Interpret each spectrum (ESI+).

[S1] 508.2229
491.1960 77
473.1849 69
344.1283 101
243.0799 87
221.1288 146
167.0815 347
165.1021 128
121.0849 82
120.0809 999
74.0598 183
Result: Main product ions: 167.0815 C8H11N2O2+, 120.0809 C8H10N+. Likely formula C23H33N5O6S ([M+H]+, ion C23H34N5O6S+). Class: Polypeptides. (p = 0.96). It comes off at 6.0 min.

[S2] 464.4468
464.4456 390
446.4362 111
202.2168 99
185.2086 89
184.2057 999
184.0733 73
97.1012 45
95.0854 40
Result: Fragments: 446.4362 C30H56NO+, 202.2168 C12H28NO+, 184.2057 C12H26N+, 97.1012 C7H13+. Ion formula probably C30H58NO2+. (p = 0.53). It comes off at 19.3 min.

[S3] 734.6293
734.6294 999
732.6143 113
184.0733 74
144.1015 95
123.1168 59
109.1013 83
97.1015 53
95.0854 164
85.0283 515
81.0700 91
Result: Fragment formulas: 95.0854 C7H11+, 85.0283 C4H5O2+. Ion formula probably C45H84NO6+. (p = 0.54). It comes off at 23.5 min.

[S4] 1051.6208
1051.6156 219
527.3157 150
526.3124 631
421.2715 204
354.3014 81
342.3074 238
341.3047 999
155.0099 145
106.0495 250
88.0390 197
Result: The ion is C48H97N2O18P2+. (p = 0.95). It comes off at 13.6 min.

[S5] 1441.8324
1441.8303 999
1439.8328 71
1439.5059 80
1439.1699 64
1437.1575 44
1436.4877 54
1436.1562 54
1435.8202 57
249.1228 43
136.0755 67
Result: Unassigned. It comes off at 7.3 min.

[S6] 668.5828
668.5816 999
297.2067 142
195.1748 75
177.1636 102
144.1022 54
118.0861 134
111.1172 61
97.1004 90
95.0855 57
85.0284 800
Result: Peaks explained: 297.2067 C17H29O4+, 85.0284 C4H5O2+. Formula only (level 4): ion C40H78NO6+; adduct uncertain. It comes off at 22.3 min.

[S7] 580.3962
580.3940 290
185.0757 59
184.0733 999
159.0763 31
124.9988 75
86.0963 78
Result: Fragments: 124.9988 C2H6O4P+, 86.0963 C5H12N+. The ion is C29H59NO8P+. (p = 1.00). It comes off at 14.0 min.

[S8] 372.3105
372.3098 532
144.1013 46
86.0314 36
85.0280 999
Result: Peaks explained: 144.1013 C7H14NO2+, 85.0280 C4H5O2+. The ion is C21H42NO4+. Class: Fatty Acyls. (p = 0.99). It comes off at 12.8 min.

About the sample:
Organism: Orbicella faveolata
MS platform: impact II
Preparation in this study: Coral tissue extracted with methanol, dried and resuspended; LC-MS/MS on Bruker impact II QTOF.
Material: coral tissue extract
Time: Winter
Title: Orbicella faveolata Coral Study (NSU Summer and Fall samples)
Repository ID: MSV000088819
